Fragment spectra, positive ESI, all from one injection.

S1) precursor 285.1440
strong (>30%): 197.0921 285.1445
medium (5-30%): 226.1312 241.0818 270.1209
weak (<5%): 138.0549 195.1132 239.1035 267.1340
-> [M+H]+, C13H20N2O5, CC=CNC1=C(OC)C(=NCC(=O)O)CC(O)(CO)C1, Palythene [level 2] Ambiguous: CCC=NC1=C(OC)C(=NCC(=O)O)CC(O)(CO)C1 fits too. It comes off at 1.3 min.
Fragment ions: 138.0549: C7H8NO2+ (loss of C6H13NO3); 195.1132: C10H15N2O2+ (loss of C3H6O3); 197.0921: C9H13N2O3+ (loss of C4H8O2); 226.1312: C11H18N2O3+•; 239.1035: C11H15N2O4+ (loss of C2H6O); 241.0818: C10H13N2O5+ (loss of C3H8); 267.1340: C13H19N2O4+ (loss of H2O); 270.1209: C12H18N2O5+•; 285.1445: C13H21N2O5+ precursor

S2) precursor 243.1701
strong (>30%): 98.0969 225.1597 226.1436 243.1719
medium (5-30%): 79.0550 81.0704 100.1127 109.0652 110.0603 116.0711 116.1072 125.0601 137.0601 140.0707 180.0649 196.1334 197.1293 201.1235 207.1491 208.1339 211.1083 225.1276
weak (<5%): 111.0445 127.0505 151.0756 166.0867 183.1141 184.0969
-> Ion formula C12H23N2O3+; adduct and structure open. Estimated probability 0.99. It comes off at 1.1 min.
Fragment ions: 79.0550: C6H7+ (loss of C6H16N2O3); 81.0704: C6H9+ (loss of C6H14N2O3); 98.0969: C6H12N+ (loss of C6H11NO3); 100.1127: C6H14N+ (loss of C6H9NO3); 109.0652: C7H9O+ (loss of C5H14N2O2); 110.0603: C6H8NO+ (loss of C6H15NO2); 111.0445: C6H7O2+ (loss of C6H16N2O); 116.0711: C5H10NO2+ (loss of C7H13NO); 116.1072: C6H14NO+ (loss of C6H9NO2); 125.0601: C7H9O2+ (loss of C5H14N2O); 127.0505: C5H7N2O2+ (loss of C7H16O); 140.0707: C7H10NO2+ (loss of C5H13NO); 151.0756: C9H11O2+ (loss of C3H12N2O); 166.0867: C9H12NO2+ (loss of C3H11NO); 183.1141: C9H15N2O2+ (loss of C3H8O); 184.0969: C9H14NO3+ (loss of C3H9N); 196.1334: C11H18NO2+ (loss of CH5NO); 197.1293: C10H17N2O2+ (loss of C2H6O); 201.1235: C9H17N2O3+ (loss of C3H6); 207.1491: C12H19N2O+ (loss of 2 H2O); 208.1339: C12H18NO2+ (loss of H2O + NH3); 225.1597: C12H21N2O2+ (loss of H2O); 226.1436: C12H20NO3+ (loss of NH3); 243.1719: C12H23N2O3+ precursor

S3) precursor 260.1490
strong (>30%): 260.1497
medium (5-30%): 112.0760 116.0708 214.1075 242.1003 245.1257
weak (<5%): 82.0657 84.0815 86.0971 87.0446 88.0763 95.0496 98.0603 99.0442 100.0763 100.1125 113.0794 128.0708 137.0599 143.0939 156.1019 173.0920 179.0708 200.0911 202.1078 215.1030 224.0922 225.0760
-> Ion formula C12H22NO5+; adduct and structure open. Estimated probability 0.99. It comes off at 1.2 min.
Fragment ions: 82.0657: C5H8N+ (loss of C7H14O5); 84.0815: C5H10N+ (loss of C7H12O5); 86.0971: C5H12N+ (loss of C7H10O5); 87.0446: C4H7O2+ (loss of C8H15NO3); 88.0763: C4H10NO+ (loss of C8H12O4); 95.0496: C6H7O+ (loss of C6H15NO4); 98.0603: C5H8NO+ (loss of C7H14O4); 99.0442: C5H7O2+ (loss of C7H15NO3); 100.0763: C5H10NO+ (loss of C7H12O4); 100.1125: C6H14N+ (loss of C6H8O5); 112.0760: C6H10NO+ (loss of C6H12O4); 116.0708: C5H10NO2+ (loss of C7H12O3); 128.0708: C6H10NO2+ (loss of C6H12O3); 137.0599: C8H9O2+ (loss of C4H13NO3); 156.1019: C8H14NO2+ (loss of C4H8O3); 179.0708: C10H11O3+ (loss of C2H11NO2); 200.0911: C9H14NO4+ (loss of C3H8O); 202.1078: C9H16NO4+ (loss of C3H6O); 214.1075: C10H16NO4+ (loss of C2H6O); 260.1497: C12H22NO5+ precursor

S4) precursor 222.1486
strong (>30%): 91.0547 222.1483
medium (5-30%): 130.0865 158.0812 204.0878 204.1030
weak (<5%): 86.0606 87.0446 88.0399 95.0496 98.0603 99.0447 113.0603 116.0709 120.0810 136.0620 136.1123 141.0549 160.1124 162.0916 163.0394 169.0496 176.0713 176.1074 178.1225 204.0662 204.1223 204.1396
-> Ion formula C13H20NO2+; adduct and structure open. Estimated probability 1.00. It comes off at 1.1 min.
Fragment ions: 86.0606: C4H8NO+ (loss of C9H12O); 87.0446: C4H7O2+ (loss of C9H13N); 88.0399: C3H6NO2+ (loss of C10H14); 91.0547: C7H7+ (loss of C6H13NO2); 95.0496: C6H7O+ (loss of C7H13NO); 98.0603: C5H8NO+ (loss of C8H12O); 99.0447: C5H7O2+ (loss of C8H13N); 113.0603: C6H9O2+ (loss of C7H11N); 120.0810: C8H10N+ (loss of C5H10O2); 130.0865: C6H12NO2+ (loss of C7H8); 136.1123: C9H14N+ (loss of C4H6O2); 162.0916: C10H12NO+ (loss of C3H8O); 176.1074: C11H14NO+ (loss of C2H6O); 178.1225: C11H16NO+ (loss of C2H4O); 204.1396: C13H18NO+ (loss of H2O); 222.1483: C13H20NO2+ precursor

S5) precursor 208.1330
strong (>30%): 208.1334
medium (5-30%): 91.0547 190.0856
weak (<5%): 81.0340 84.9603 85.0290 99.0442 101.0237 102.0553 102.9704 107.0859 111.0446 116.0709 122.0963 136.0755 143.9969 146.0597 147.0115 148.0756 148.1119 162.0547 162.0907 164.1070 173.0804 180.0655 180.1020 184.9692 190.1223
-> Ion formula C12H18NO2+; adduct and structure open. Estimated probability 0.98. It comes off at 1.1 min.
Fragment ions: 81.0340: C5H5O+ (loss of C7H13NO); 85.0290: C4H5O2+ (loss of C8H13N); 91.0547: C7H7+ (loss of C5H11NO2); 99.0442: C5H7O2+ (loss of C7H11N); 102.0553: C4H8NO2+ (loss of C8H10); 107.0859: C8H11+ (loss of C4H7NO2); 111.0446: C6H7O2+ (loss of C6H11N); 116.0709: C5H10NO2+ (loss of C7H8); 122.0963: C8H12N+ (loss of C4H6O2); 136.0755: C8H10NO+ (loss of C4H8O); 146.0597: C9H8NO+ (loss of C3H10O); 148.0756: C9H10NO+ (loss of C3H8O); 148.1119: C10H14N+ (loss of C2H4O2); 162.0907: C10H12NO+ (loss of C2H6O); 164.1070: C10H14NO+ (loss of C2H4O); 180.1020: C10H14NO2+ (loss of C2H4); 190.1223: C12H16NO+ (loss of H2O); 208.1334: C12H18NO2+ precursor

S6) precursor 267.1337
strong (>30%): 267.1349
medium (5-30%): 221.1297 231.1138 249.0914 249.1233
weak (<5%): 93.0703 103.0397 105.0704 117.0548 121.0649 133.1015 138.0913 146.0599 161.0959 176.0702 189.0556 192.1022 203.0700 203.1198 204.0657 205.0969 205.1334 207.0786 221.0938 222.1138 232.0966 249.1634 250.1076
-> Ion formula C13H19N2O4+; adduct and structure open. Estimated probability 0.91. It comes off at 1.5 min.
Fragment ions: 93.0703: C7H9+ (loss of C6H10N2O4); 103.0397: C4H7O3+ (loss of C9H12N2O); 105.0704: C8H9+ (loss of C5H10N2O4); 117.0548: C5H9O3+ (loss of C8H10N2O); 121.0649: C8H9O+ (loss of C5H10N2O3); 133.1015: C10H13+ (loss of C3H6N2O4); 138.0913: C8H12NO+ (loss of C5H7NO3); 146.0599: C9H8NO+ (loss of C4H11NO3); 161.0959: C11H13O+ (loss of C2H6N2O3); 176.0702: C10H10NO2+ (loss of C3H9NO2); 189.0556: C11H9O3+ (loss of C2H10N2O); 192.1022: C11H14NO2+ (loss of C2H5NO2); 203.0700: C12H11O3+ (loss of CH8N2O); 204.0657: C11H10NO3+ (loss of C2H9NO); 205.0969: C11H13N2O2+ (loss of C2H6O2); 205.1334: C12H17N2O+ (loss of CH2O3); 221.1297: C12H17N2O2+ (loss of CH2O2); 222.1138: C12H16NO3+ (loss of CH3NO); 231.1138: C13H15N2O2+ (loss of 2 H2O); 232.0966: C13H14NO3+ (loss of H2O + NH3); 249.1233: C13H17N2O3+ (loss of H2O); 250.1076: C13H16NO4+ (loss of NH3); 267.1349: C13H19N2O4+ precursor

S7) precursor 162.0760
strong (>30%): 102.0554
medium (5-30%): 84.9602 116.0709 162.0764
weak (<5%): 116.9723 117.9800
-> Ion formula C6H12NO4+; adduct and structure open. Possibly formed in the source. Estimated probability 0.96. It comes off at 1.2 min.
Fragment ions: 102.0554: C4H8NO2+ (loss of C2H4O2); 116.0709: C5H10NO2+ (loss of CH2O2); 162.0764: C6H12NO4+ precursor

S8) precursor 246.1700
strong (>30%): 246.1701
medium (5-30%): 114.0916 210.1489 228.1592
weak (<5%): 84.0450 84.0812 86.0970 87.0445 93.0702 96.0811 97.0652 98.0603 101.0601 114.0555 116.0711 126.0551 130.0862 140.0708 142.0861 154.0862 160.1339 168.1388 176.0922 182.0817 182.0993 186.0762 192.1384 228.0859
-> Ion formula C12H24NO4+; adduct and structure open. Estimated probability 0.99. It comes off at 1.0 min.
Fragment ions: 84.0450: C4H6NO+ (loss of C8H18O3); 84.0812: C5H10N+ (loss of C7H14O4); 86.0970: C5H12N+ (loss of C7H12O4); 87.0445: C4H7O2+ (loss of C8H17NO2); 93.0702: C7H9+ (loss of C5H15NO4); 96.0811: C6H10N+ (loss of C6H14O4); 97.0652: C6H9O+ (loss of C6H15NO3); 98.0603: C5H8NO+ (loss of C7H16O3); 101.0601: C5H9O2+ (loss of C7H15NO2); 114.0555: C5H8NO2+ (loss of C7H16O2); 114.0916: C6H12NO+ (loss of C6H12O3); 116.0711: C5H10NO2+ (loss of C7H14O2); 126.0551: C6H8NO2+ (loss of C6H16O2); 130.0862: C6H12NO2+ (loss of C6H12O2); 142.0861: C7H12NO2+ (loss of C5H12O2); 160.1339: C8H18NO2+ (loss of C4H6O2); 168.1388: C10H18NO+ (loss of C2H6O3); 176.0922: C7H14NO4+ (loss of C5H10); 192.1384: C12H18NO+ (loss of 3 H2O); 210.1489: C12H20NO2+ (loss of 2 H2O); 228.1592: C12H22NO3+ (loss of H2O); 246.1701: C12H24NO4+ precursor

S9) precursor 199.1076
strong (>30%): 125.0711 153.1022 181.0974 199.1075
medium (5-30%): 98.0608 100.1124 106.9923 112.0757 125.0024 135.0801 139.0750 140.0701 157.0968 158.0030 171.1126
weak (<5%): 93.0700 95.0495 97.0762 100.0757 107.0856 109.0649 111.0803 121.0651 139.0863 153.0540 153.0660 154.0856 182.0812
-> Ion formula C9H15N2O3+; adduct and structure open. Estimated probability 1.00. It comes off at 1.2 min.
Fragment ions: 93.0700: C7H9+ (loss of C2H6N2O3); 95.0495: C6H7O+ (loss of C3H8N2O2); 97.0762: C5H9N2+ (loss of C4H6O3); 98.0608: C5H8NO+ (loss of C4H7NO2); 100.0757: C5H10NO+ (loss of C4H5NO2); 100.1124: C6H14N+ (loss of C3HNO3); 109.0649: C7H9O+ (loss of C2H6N2O2); 111.0803: C7H11O+ (loss of C2H4N2O2); 112.0757: C6H10NO+ (loss of C3H5NO2); 125.0711: C6H9N2O+ (loss of C3H6O2); 139.0750: C8H11O2+ (loss of CH4N2O); 140.0701: C7H10NO2+ (loss of C2H5NO); 153.0540: C8H9O3+ (loss of CH6N2); 153.1022: C8H13N2O+ (loss of CH2O2); 154.0856: C8H12NO2+ (loss of CH3NO); 157.0968: C7H13N2O2+ (loss of C2H2O); 171.1126: C8H15N2O2+ (loss of CO); 181.0974: C9H13N2O2+ (loss of H2O); 199.1075: C9H15N2O3+ precursor

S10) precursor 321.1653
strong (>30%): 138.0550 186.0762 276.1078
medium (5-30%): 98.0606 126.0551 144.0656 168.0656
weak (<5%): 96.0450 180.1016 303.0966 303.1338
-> Ion formula C13H25N2O7+; adduct and structure open. Estimated probability 1.00. It comes off at 1.4 min.
Fragment ions: 98.0606: C5H8NO+; 126.0551: C6H8NO2+ (loss of C7H17NO5); 138.0550: C7H8NO2+ (loss of C6H17NO5); 144.0656: C6H10NO3+ (loss of C7H15NO4); 168.0656: C8H10NO3+ (loss of C5H15NO4); 186.0762: C8H12NO4+ (loss of C5H13NO3); 276.1078: C11H18NO7+ (loss of C2H7N)

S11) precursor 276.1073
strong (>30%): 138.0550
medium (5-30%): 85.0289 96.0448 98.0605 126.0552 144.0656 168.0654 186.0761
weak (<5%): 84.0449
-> Ion formula C11H18NO7+; adduct and structure open. Class: Organooxygen compounds. Estimated probability 1.00. It comes off at 1.4 min.
Fragment ions: 85.0289: C4H5O2+ (loss of C7H13NO5); 96.0448: C5H6NO+ (loss of C6H12O6); 98.0605: C5H8NO+ (loss of C6H10O6); 126.0552: C6H8NO2+ (loss of C5H10O5); 138.0550: C7H8NO2+ (loss of C4H10O5); 144.0656: C6H10NO3+ (loss of C5H8O4); 168.0654: C8H10NO3+ (loss of C3H8O4); 186.0761: C8H12NO4+ (loss of C3H6O3)

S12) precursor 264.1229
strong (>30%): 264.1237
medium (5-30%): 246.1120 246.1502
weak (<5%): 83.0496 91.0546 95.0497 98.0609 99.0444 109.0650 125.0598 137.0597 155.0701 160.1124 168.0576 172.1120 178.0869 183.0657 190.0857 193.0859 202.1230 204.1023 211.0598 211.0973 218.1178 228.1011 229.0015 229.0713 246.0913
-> Ion formula C14H18NO4+; adduct and structure open. Estimated probability 0.99. It comes off at 1.5 min.
Fragment ions: 83.0496: C5H7O+ (loss of C9H11NO3); 91.0546: C7H7+ (loss of C7H11NO4); 95.0497: C6H7O+ (loss of C8H11NO3); 98.0609: C5H8NO+ (loss of C9H10O3); 99.0444: C5H7O2+ (loss of C9H11NO2); 109.0650: C7H9O+ (loss of C7H9NO3); 125.0598: C7H9O2+ (loss of C7H9NO2); 137.0597: C8H9O2+ (loss of C6H9NO2); 155.0701: C8H11O3+ (loss of C6H7NO); 160.1124: C11H14N+ (loss of C3H4O4); 168.0576: C12H8O+•; 172.1120: C12H14N+ (loss of C2H4O4); 178.0869: C10H12NO2+ (loss of C4H6O2); 183.0657: C9H11O4+ (loss of C5H7N); 190.0857: C11H12NO2+ (loss of C3H6O2); 193.0859: C11H13O3+ (loss of C3H5NO); 202.1230: C13H16NO+ (loss of CH2O3); 204.1023: C12H14NO2+ (loss of C2H4O2); 211.0973: C11H15O4+ (loss of C3H3N); 218.1178: C13H16NO2+ (loss of CH2O2); 246.1120: C14H16NO3+ (loss of H2O); 264.1237: C14H18NO4+ precursor

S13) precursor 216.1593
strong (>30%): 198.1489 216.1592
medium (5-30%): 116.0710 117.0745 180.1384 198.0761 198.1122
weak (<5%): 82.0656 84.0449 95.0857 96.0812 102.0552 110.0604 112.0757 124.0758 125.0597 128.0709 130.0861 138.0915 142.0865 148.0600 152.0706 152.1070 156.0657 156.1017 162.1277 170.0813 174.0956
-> C11H22NO3+; most likely C11H21NO3 as [M+H]+. No structure assigned. Estimated probability 0.96. It comes off at 1.2 min.
Fragment ions: 82.0656: C5H8N+ (loss of C6H14O3); 84.0449: C4H6NO+ (loss of C7H16O2); 95.0857: C7H11+ (loss of C4H11NO3); 96.0812: C6H10N+ (loss of C5H12O3); 102.0552: C4H8NO2+ (loss of C7H14O); 110.0604: C6H8NO+ (loss of C5H14O2); 112.0757: C6H10NO+ (loss of C5H12O2); 116.0710: C5H10NO2+ (loss of C6H12O); 128.0709: C6H10NO2+ (loss of C5H12O); 130.0861: C6H12NO2+ (loss of C5H10O); 138.0915: C8H12NO+ (loss of C3H10O2); 142.0865: C7H12NO2+ (loss of C4H10O); 152.1070: C9H14NO+ (loss of C2H8O2); 156.1017: C8H14NO2+ (loss of C3H8O); 162.1277: C11H16N+ (loss of 3 H2O); 180.1384: C11H18NO+ (loss of 2 H2O); 198.1489: C11H20NO2+ (loss of H2O); 216.1592: C11H22NO3+ precursor

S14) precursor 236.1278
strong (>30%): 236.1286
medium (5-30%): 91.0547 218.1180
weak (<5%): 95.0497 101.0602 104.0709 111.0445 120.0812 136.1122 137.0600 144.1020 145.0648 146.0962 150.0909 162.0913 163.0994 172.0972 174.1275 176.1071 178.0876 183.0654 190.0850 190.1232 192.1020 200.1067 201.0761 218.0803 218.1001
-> Ion formula C13H18NO3+; adduct and structure open. Estimated probability 1.00. It comes off at 1.2 min.
Fragment ions: 91.0547: C7H7+ (loss of C6H11NO3); 95.0497: C6H7O+ (loss of C7H11NO2); 101.0602: C5H9O2+ (loss of C8H9NO); 104.0709: C4H10NO2+ (loss of C9H8O); 111.0445: C6H7O2+ (loss of C7H11NO); 120.0812: C8H10N+ (loss of C5H8O3); 136.1122: C9H14N+ (loss of C4H4O3); 137.0600: C8H9O2+ (loss of C5H9NO); 144.1020: C7H14NO2+ (loss of C6H4O); 145.0648: C10H9O+ (loss of C3H9NO2); 146.0962: C10H12N+ (loss of C3H6O3); 150.0909: C9H12NO+ (loss of C4H6O2); 162.0913: C10H12NO+ (loss of C3H6O2); 172.0972: C8H14NO3+ (loss of C5H4); 174.1275: C12H16N+ (loss of CH2O3); 176.1071: C11H14NO+ (loss of C2H4O2); 178.0876: C10H12NO2+ (loss of C3H6O); 190.1232: C12H16NO+ (loss of CH2O2); 192.1020: C11H14NO2+ (loss of C2H4O); 200.1067: C13H14NO+ (loss of 2 H2O); 218.1180: C13H16NO2+ (loss of H2O); 236.1286: C13H18NO3+ precursor

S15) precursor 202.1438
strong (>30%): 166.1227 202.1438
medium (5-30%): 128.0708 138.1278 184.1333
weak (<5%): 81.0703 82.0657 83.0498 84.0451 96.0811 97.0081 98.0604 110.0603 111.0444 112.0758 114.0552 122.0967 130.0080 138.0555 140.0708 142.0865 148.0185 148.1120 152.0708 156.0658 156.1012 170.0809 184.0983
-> C10H20NO3+; most likely C10H19NO3 as [M+H]+. No structure assigned. Estimated probability 0.89. It comes off at 0.9 min.
Fragment ions: 81.0703: C6H9+ (loss of C4H11NO3); 82.0657: C5H8N+ (loss of C5H12O3); 83.0498: C5H7O+ (loss of C5H13NO2); 84.0451: C4H6NO+ (loss of C6H14O2); 98.0604: C5H8NO+ (loss of C5H12O2); 110.0603: C6H8NO+ (loss of C4H12O2); 111.0444: C6H7O2+ (loss of C4H13NO); 112.0758: C6H10NO+ (loss of C4H10O2); 122.0967: C8H12N+ (loss of C2H8O3); 128.0708: C6H10NO2+ (loss of C4H10O); 138.1278: C9H16N+ (loss of CH2O2 + H2O); 140.0708: C7H10NO2+ (loss of C3H10O); 142.0865: C7H12NO2+ (loss of C3H8O); 156.1012: C8H14NO2+ (loss of C2H6O); 166.1227: C10H16NO+ (loss of 2 H2O); 184.1333: C10H18NO2+ (loss of H2O); 202.1438: C10H20NO3+ precursor

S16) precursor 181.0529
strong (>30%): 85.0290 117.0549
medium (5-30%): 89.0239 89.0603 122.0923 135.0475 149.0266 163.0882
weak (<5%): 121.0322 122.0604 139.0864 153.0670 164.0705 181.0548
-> C6H13O4S+; most likely C6H12O4S as [M+H]+. No structure assigned. Estimated probability 0.90. It comes off at 0.9 min.
Fragment ions: 85.0290: C4H5O2+ (loss of C2H8O2S); 89.0239: C3H5O3+ (loss of C3H8OS); 89.0603: C4H9O2+ (loss of C2H4O2S); 117.0549: C5H9O3+ (loss of CH4OS); 135.0475: C5H11O2S+ (loss of CH2O2); 149.0266: C5H9O3S+ (loss of CH4O); 181.0548: C6H13O4S+ precursor

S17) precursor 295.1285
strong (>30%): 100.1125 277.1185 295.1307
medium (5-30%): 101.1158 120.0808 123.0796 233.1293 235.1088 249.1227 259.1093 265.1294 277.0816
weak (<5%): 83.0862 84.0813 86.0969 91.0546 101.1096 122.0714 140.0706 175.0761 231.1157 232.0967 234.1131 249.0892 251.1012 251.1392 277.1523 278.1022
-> Ion formula C14H19N2O5+; adduct and structure open. Estimated probability 1.00. It comes off at 1.2 min.
Fragment ions: 83.0862: C6H11+; 84.0813: C5H10N+; 86.0969: C5H12N+; 91.0546: C7H7+; 100.1125: C6H14N+ (loss of C8H5NO5); 120.0808: C8H10N+ (loss of C6H9NO5); 140.0706: C7H10NO2+ (loss of C7H9NO3); 175.0761: C11H11O2+ (loss of C3H8N2O3); 232.0967: C13H14NO3+ (loss of CH5NO2); 233.1293: C13H17N2O2+ (loss of CH2O3); 234.1131: C13H16NO3+ (loss of CH3NO2); 235.1088: C12H15N2O3+ (loss of C2H4O2); 251.1392: C13H19N2O3+ (loss of CO2); 277.1185: C14H17N2O4+ (loss of H2O); 278.1022: C14H16NO5+ (loss of NH3); 295.1307: C14H19N2O5+ precursor

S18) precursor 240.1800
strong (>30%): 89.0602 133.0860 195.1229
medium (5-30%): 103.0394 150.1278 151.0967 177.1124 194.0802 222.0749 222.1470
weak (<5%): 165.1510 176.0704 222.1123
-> C10H26NO5+; most likely C10H22O5 as [M+NH4]+. No structure assigned. Class: Organooxygen compounds. Estimated probability 0.92. It comes off at 1.4 min.
Fragment ions: 89.0602: C4H9O2+ (loss of C6H17NO3); 103.0394: C4H7O3+ (loss of C6H19NO2); 150.1278: C10H16N+ (loss of H10O5); 151.0967: C6H15O4+ (loss of C4H11NO); 177.1124: C8H17O4+ (loss of C2H9NO); 195.1229: C8H19O5+ (loss of C2H7N)
Chance of each structure for C10H22O5 [M+NH4]+: 0.43 3,6,9,12-Tetraoxatetradecan-1-ol, CCOCCOCCOCCOCCO; 0.57 none of these

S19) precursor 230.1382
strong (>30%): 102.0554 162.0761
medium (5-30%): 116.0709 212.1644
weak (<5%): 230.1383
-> C11H20NO4+; most likely C11H19NO4 as [M+H]+. No structure assigned. Class: Carboxylic acids and derivatives. Estimated probability 0.91. It comes off at 1.4 min.
Fragment ions: 102.0554: C4H8NO2+ (loss of C7H12O2); 116.0709: C5H10NO2+ (loss of C6H10O2); 162.0761: C6H12NO4+ (loss of C5H8); 230.1383: C11H20NO4+ precursor

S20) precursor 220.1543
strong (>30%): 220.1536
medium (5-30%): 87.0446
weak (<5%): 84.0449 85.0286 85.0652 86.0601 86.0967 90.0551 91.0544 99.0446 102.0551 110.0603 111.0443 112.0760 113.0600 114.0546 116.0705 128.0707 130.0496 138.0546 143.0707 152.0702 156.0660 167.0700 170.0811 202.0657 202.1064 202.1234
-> Ion formula C10H22NO4+; adduct and structure open. This ion alone may not settle the call. Estimated probability 0.96. It comes off at 0.9 min.
Fragment ions: 84.0449: C4H6NO+ (loss of C6H16O3); 85.0286: C4H5O2+ (loss of C6H17NO2); 85.0652: C5H9O+ (loss of C5H13NO3); 87.0446: C4H7O2+ (loss of C6H15NO2); 90.0551: C3H8NO2+ (loss of C7H14O2); 99.0446: C5H7O2+ (loss of C5H15NO2); 102.0551: C4H8NO2+ (loss of C6H14O2); 110.0603: C6H8NO+ (loss of C4H14O3); 111.0443: C6H7O2+ (loss of C4H15NO2); 112.0760: C6H10NO+ (loss of C4H12O3); 113.0600: C6H9O2+ (loss of C4H13NO2); 143.0707: C7H11O3+ (loss of C3H11NO); 220.1536: C10H22NO4+ precursor

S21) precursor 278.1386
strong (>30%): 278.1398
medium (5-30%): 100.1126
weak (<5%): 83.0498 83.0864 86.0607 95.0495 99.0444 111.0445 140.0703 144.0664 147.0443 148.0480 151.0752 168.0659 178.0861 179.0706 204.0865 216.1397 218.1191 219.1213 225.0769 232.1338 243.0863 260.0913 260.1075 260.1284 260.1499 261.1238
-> Ion formula C15H20NO4+; adduct and structure open. Estimated probability 0.98. It comes off at 1.0 min.
Fragment ions: 83.0498: C5H7O+ (loss of C10H13NO3); 83.0864: C6H11+ (loss of C9H9NO4); 86.0607: C4H8NO+ (loss of C11H12O3); 95.0495: C6H7O+ (loss of C9H13NO3); 99.0444: C5H7O2+ (loss of C10H13NO2); 100.1126: C6H14N+ (loss of C9H6O4); 111.0445: C6H7O2+ (loss of C9H13NO2); 140.0703: C7H10NO2+ (loss of C8H10O2); 144.0664: C6H10NO3+ (loss of C9H10O); 147.0443: C9H7O2+ (loss of C6H13NO2); 151.0752: C9H11O2+ (loss of C6H9NO2); 168.0659: C8H10NO3+ (loss of C7H10O); 178.0861: C10H12NO2+ (loss of C5H8O2); 179.0706: C10H11O3+ (loss of C5H9NO); 232.1338: C14H18NO2+ (loss of CH2O2); 260.1284: C15H18NO3+ (loss of H2O); 278.1398: C15H20NO4+ precursor

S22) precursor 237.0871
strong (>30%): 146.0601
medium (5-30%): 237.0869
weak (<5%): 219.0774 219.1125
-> Ion formula C11H13N2O4+; adduct and structure open. Estimated probability 0.99. It comes off at 1.0 min.
Fragment ions: 146.0601: C9H8NO+ (loss of C2H5NO3); 219.0774: C11H11N2O3+ (loss of H2O); 237.0869: C11H13N2O4+ precursor
Chance of each structure for C11H12N2O4 [M+H]+: 0.34 3-(3-hydroxy-2-oxo-2,3-dihydro-1H-indol-3-yl)-alanine, NC(CC1(O)C(=O)Nc2ccccc21)C(=O)O; 0.06 O=C(O)C(Cc1c[nH]c2ccc(O)cc12)NO; 0.04 Formylkynurenine, NC(CC(=O)c1ccccc1NC=O)C(=O)O; 0.56 none of these

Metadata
Source given for the study: environmental samples
MS platform: Q Exactive
Material: seawater dissolved organic matter
Depth (m): 15
Extract: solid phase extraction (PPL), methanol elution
Method: C18 reverse phase, Q Exactive
Setting: nearshore
Dataset: DOM samples from Aruba 2019
Accession: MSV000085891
